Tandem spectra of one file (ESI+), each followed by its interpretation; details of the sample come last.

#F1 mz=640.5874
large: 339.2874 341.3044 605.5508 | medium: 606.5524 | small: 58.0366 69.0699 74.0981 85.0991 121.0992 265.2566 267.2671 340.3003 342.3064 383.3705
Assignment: [M+NH4]+ of DG 18:0_18:1, C39H74O5 (rule-based lipid annotation).
Fragment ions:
- 339.2874 = C21H39O3+
- 341.3044 = C21H41O3+
- 605.5508 = C39H73O4+ (H2O + NH3 lost)

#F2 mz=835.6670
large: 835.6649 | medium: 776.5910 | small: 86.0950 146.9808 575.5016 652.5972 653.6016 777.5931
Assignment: Lipid SM 42:2;O2 (C47H93N2O6P, [M+Na]+); chains and positions are not fixed.
Fragment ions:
- 146.9808 = C2H5NaO4P+
- 776.5910 = C44H84NNaO6P+ (C3H9N lost)
- 835.6649 = C47H93N2NaO6P+ (precursor)

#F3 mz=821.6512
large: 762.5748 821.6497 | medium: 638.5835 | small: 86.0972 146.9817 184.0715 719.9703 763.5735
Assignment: Ion C46H91N2NaO6P+, likely [M+Na]+ of C46H91N2O6P; structure open. Class: Sphingolipids.
Fragment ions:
- 86.0972 = C5H12N+
- 762.5748 = C43H82NNaO6P+ (C3H9N lost)
- 763.5735 = C42H81N2NaO6P+ (C4H10 lost)
- 821.6497 = C46H91N2NaO6P+ (precursor)

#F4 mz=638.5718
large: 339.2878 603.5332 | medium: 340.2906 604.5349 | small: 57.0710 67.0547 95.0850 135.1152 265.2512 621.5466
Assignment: diacylglycerol; DG 18:1_18:1; C39H72O5; [M+NH4]+.
Fragment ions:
- 339.2878 = C21H39O3+
- 603.5332 = C39H71O4+ (H2O + NH3 lost)

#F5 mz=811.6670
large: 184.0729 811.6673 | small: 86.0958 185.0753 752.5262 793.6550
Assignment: Fragments are those of a sphingomyelin. Mass fits SM 42:3;O2, C47H91N2O6P, as [M+H]+.
Fragment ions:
- 184.0729 = C5H15NO4P+
- 811.6673 = C47H92N2O6P+ (precursor)

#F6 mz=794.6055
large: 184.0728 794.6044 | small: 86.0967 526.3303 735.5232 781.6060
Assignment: Lipid: PC O-38:5 (C46H84NO7P, [M+H]+).
Fragment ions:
- 184.0728 = C5H15NO4P+
- 794.6044 = C46H85NO7P+ (precursor)

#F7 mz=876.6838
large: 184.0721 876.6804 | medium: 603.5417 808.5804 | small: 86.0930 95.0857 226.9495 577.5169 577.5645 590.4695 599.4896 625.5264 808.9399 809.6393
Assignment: [M+H]+ of PC O-44:6, C52H94NO7P (rule-based lipid annotation). Sum composition; the individual chains are not resolved.
Fragment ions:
- 95.0857 = C7H11+
- 184.0721 = C5H15NO4P+
- 577.5169 = C37H69O4+
- 809.6393 = C48H90O7P+ (C4H5N lost)
- 876.6804 = C52H95NO7P+ (precursor)

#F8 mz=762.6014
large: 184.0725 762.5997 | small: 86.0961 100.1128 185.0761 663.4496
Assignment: Fragments are those of a phosphatidylcholine. Mass fits PC 34:0, C42H84NO8P, as [M+H]+.
Fragment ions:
- 100.1128 = C6H14N+
- 184.0725 = C5H15NO4P+
- 762.5997 = C42H85NO8P+ (precursor)

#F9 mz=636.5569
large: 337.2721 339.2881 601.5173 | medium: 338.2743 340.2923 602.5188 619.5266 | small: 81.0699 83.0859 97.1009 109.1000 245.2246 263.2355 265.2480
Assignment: Level 3: DG 18:1_18:2 | C39H70O5 | [M+NH4]+.
Fragment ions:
- 97.1009 = C7H13+
- 245.2246 = C18H29+
- 263.2355 = C18H31O+
- 337.2721 = C21H37O3+
- 339.2881 = C21H39O3+
- 601.5173 = C39H69O4+ (H2O + NH3 lost)
- 619.5266 = C39H71O5+ (NH3 lost)

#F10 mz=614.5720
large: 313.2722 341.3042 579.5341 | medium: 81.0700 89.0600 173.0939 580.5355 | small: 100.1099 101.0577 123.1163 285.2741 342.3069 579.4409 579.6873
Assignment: Fragments are those of a diacylglycerol. Mass fits DG 16:0_18:0, C37H72O5, as [M+NH4]+.
Fragment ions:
- 81.0700 = C6H9+
- 123.1163 = C9H15+
- 313.2722 = C19H37O3+
- 341.3042 = C21H41O3+
- 579.5341 = C37H71O4+ (H2O + NH3 lost)

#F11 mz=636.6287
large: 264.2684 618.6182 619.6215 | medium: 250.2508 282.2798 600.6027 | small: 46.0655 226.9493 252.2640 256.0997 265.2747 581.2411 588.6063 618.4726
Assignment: [M+H]+ of Cer 18:1;O2/23:0, C41H81NO3 (rule-based lipid annotation).
Fragment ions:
- 250.2508 = C17H32N+
- 264.2684 = C18H34N+
- 282.2798 = C18H36NO+
- 600.6027 = C41H78NO+ (2 H2O lost)
- 618.6182 = C41H80NO2+ (H2O lost)

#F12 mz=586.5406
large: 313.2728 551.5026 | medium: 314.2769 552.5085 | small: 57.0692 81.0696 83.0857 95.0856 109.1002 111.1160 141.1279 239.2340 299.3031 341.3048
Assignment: DG 16:0_16:0, C35H68O5, [M+NH4]+; diacylglycerol by its class-specific fragments.
Fragment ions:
- 81.0696 = C6H9+
- 313.2728 = C19H37O3+
- 341.3048 = C21H41O3+
- 551.5026 = C35H67O4+ (H2O + NH3 lost)

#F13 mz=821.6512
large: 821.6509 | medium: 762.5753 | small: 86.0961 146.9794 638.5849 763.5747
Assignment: Ion C46H91N2NaO6P+, likely [M+Na]+ of C46H91N2O6P; structure open.
Fragment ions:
- 86.0961 = C5H12N+
- 762.5753 = C43H82NNaO6P+ (C3H9N lost)
- 763.5747 = C42H81N2NaO6P+ (C4H10 lost)
- 821.6509 = C46H91N2NaO6P+ (precursor)

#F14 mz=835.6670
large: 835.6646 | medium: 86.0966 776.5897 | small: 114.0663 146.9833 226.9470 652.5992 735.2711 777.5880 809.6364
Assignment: Lipid SM 42:2;O2 (C47H93N2O6P, [M+Na]+); chains and positions are not fixed.
Fragment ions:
- 86.0966 = C5H12N+
- 146.9833 = C4H4O4P+
- 776.5897 = C44H84NNaO6P+ (C3H9N lost)
- 777.5880 = C43H83N2NaO6P+ (C4H10 lost)
- 835.6646 = C47H93N2NaO6P+ (precursor)

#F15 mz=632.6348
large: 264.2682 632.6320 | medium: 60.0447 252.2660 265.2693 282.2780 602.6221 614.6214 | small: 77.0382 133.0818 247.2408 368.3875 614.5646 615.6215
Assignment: The ion is C42H82NO2+.
Fragment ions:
- 60.0447 = C2H6NO+
- 247.2408 = C18H31+
- 264.2682 = C18H34N+
- 282.2780 = C18H36NO+
- 602.6221 = C41H80NO+ (CH2O lost)
- 614.6214 = C42H80NO+ (H2O lost)
- 632.6320 = C42H82NO2+ (precursor)

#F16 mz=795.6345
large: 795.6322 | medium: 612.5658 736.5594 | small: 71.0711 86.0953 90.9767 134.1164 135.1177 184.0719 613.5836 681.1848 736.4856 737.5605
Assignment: Ion C44H89N2NaO6P+, likely [M+Na]+ of C44H89N2O6P; structure open.
Fragment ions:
- 86.0953 = C5H12N+
- 134.1164 = C6H16NO2+
- 612.5658 = C39H75NNaO2+
- 736.5594 = C41H80NNaO6P+ (C3H9N lost)
- 795.6322 = C44H89N2NaO6P+ (precursor)

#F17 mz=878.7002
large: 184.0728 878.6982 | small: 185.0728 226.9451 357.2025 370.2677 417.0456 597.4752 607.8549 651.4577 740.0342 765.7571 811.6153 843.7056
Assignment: Lipid: PC O-44:5 (C52H96NO7P, [M+H]+).
Fragment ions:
- 184.0728 = C5H15NO4P+
- 357.2025 = C15H34O7P+
- 878.6982 = C52H97NO7P+ (precursor)

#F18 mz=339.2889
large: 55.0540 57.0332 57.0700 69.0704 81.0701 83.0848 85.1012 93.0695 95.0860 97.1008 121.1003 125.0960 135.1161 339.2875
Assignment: Ion C21H39O3+, likely [M+H-H2O]+ of C21H40O4; structure open.
Fragment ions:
- 55.0540 = C4H7+
- 57.0332 = C3H5O+
- 57.0700 = C4H9+
- 69.0704 = C5H9+
- 81.0701 = C6H9+
- 83.0848 = C6H11+
- 85.1012 = C6H13+
- 93.0695 = C7H9+
- 95.0860 = C7H11+
- 97.1008 = C7H13+
- 121.1003 = C9H13+
- 125.0960 = C8H13O+
- 135.1161 = C10H15+
- 339.2875 = C21H39O3+ (precursor)

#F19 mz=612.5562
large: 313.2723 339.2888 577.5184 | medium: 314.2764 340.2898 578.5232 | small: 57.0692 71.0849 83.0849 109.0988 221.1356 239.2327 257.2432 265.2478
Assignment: Lipid: DG 16:0_18:1 (C37H70O5, [M+NH4]+).
Fragment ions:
- 313.2723 = C19H37O3+
- 339.2888 = C21H39O3+
- 577.5184 = C37H69O4+ (H2O + NH3 lost)

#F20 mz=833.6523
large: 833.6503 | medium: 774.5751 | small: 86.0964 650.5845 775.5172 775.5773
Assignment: Ion C47H91N2NaO6P+, likely [M+Na]+ of C47H91N2O6P; structure open.
Fragment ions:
- 86.0964 = C5H12N+
- 774.5751 = C44H82NNaO6P+ (C3H9N lost)
- 833.6503 = C47H91N2NaO6P+ (precursor)

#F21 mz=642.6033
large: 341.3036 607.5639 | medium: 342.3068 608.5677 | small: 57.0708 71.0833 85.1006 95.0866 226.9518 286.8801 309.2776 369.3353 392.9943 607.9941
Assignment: [M+NH4]+ of DG 18:0_18:0, C39H76O5 (rule-based lipid annotation). The spectrum gives chain length, not branching or attachment site.
Fragment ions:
- 341.3036 = C21H41O3+
- 607.5639 = C39H75O4+ (H2O + NH3 lost)

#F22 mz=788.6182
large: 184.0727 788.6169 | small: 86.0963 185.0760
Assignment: Ion C44H87NO8P+, likely [M+H]+ of C44H86NO8P; structure open.
Fragment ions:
- 184.0727 = C5H15NO4P+
- 788.6169 = C44H87NO8P+ (precursor)

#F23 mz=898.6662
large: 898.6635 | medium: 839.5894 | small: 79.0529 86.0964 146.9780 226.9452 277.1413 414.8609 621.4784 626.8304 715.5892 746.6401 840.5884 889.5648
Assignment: Ion C52H94NNaO7P+, likely [M+Na]+ of C52H94NO7P; structure open.
Fragment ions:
- 86.0964 = C5H12N+
- 839.5894 = C49H85NaO7P+ (C3H9N lost)
- 840.5884 = C48H84NNaO7P+ (C4H10 lost)
- 898.6635 = C52H94NNaO7P+ (precursor)

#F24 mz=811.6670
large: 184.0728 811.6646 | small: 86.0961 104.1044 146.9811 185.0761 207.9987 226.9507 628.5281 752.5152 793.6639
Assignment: Level 3: SM 42:3;O2 | C47H91N2O6P | [M+H]+.
Fragment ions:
- 184.0728 = C5H15NO4P+
- 811.6646 = C47H92N2O6P+ (precursor)

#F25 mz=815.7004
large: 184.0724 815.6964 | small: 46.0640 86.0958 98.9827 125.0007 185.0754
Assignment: sphingomyelin; SM 42:1;O2; C47H95N2O6P; [M+H]+. Sum composition; the individual chains are not resolved.
Fragment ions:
- 184.0724 = C5H15NO4P+
- 815.6964 = C47H96N2O6P+ (precursor)

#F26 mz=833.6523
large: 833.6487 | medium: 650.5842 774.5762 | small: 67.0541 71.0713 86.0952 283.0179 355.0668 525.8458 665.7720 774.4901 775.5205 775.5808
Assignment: Ion C47H91N2NaO6P+, likely [M+Na]+ of C47H91N2O6P; structure open. Class: Sphingolipids.
Fragment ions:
- 67.0541 = C5H7+
- 774.5762 = C44H82NNaO6P+ (C3H9N lost)
- 833.6487 = C47H91N2NaO6P+ (precursor)

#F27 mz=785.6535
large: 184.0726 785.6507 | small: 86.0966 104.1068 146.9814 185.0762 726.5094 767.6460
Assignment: Lipid: SM 40:2;O2 (C45H89N2O6P, [M+H]+). Only the total of carbons and double bonds is known.
Fragment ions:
- 184.0726 = C5H15NO4P+
- 785.6507 = C45H90N2O6P+ (precursor)

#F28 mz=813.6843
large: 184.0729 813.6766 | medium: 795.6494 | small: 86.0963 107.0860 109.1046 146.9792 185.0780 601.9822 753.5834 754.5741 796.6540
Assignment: [M+H]+ of SM 42:2;O2, C47H93N2O6P (rule-based lipid annotation). Sum composition; the individual chains are not resolved.
Fragment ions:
- 184.0729 = C5H15NO4P+
- 795.6494 = C47H90NO6P+•
- 813.6766 = C47H94N2O6P+ (precursor)

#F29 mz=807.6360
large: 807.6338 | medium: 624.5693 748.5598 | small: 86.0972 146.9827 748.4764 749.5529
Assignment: Lipid SM 40:2;O2 (C45H89N2O6P, [M+Na]+); chains and positions are not fixed.
Fragment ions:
- 86.0972 = C5H12N+
- 748.5598 = C42H80NNaO6P+ (C3H9N lost)
- 749.5529 = C41H79N2NaO6P+ (C4H10 lost)
- 807.6338 = C45H89N2NaO6P+ (precursor)

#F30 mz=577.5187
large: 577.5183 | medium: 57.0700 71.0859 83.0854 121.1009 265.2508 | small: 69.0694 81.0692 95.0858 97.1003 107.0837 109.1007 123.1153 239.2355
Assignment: The ion is C37H69O4+. Class: Glycerolipids.
Fragment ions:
- 57.0700 = C4H9+
- 69.0694 = C5H9+
- 71.0859 = C5H11+
- 81.0692 = C6H9+
- 83.0854 = C6H11+
- 95.0858 = C7H11+
- 97.1003 = C7H13+
- 109.1007 = C8H13+
- 121.1009 = C9H13+
- 239.2355 = C16H31O+
- 265.2508 = C18H33O+
- 577.5183 = C37H69O4+ (precursor)

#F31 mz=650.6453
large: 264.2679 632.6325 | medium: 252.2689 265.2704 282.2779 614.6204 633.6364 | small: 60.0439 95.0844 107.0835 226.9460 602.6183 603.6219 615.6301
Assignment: Level 3: Cer 18:1;O2/24:0 | C42H83NO3 | [M+H]+.
Fragment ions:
- 252.2689 = C17H34N+
- 264.2679 = C18H34N+
- 282.2779 = C18H36NO+
- 614.6204 = C42H80NO+ (2 H2O lost)
- 632.6325 = C42H82NO2+ (H2O lost)

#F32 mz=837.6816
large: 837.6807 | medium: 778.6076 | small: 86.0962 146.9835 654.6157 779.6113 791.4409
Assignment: Ion C47H95N2NaO6P+, likely [M+Na]+ of C47H95N2O6P; structure open.
Fragment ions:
- 86.0962 = C5H12N+
- 146.9835 = C4H4O4P+
- 778.6076 = C44H86NNaO6P+ (C3H9N lost)
- 837.6807 = C47H95N2NaO6P+ (precursor)

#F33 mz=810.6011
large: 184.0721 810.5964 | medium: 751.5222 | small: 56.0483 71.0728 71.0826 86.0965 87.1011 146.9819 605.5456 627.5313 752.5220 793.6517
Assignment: The ion is C44H86NNaO8P+. Class: Glycerophospholipids.
Fragment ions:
- 86.0965 = C5H12N+
- 146.9819 = C2H5NaO4P+
- 751.5222 = C41H77NaO8P+ (C3H9N lost)
- 810.5964 = C44H86NNaO8P+ (precursor)

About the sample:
Organism or sample type: Homo sapiens
Mass spectrometer: 6545 Q-TOF LC/MS
Study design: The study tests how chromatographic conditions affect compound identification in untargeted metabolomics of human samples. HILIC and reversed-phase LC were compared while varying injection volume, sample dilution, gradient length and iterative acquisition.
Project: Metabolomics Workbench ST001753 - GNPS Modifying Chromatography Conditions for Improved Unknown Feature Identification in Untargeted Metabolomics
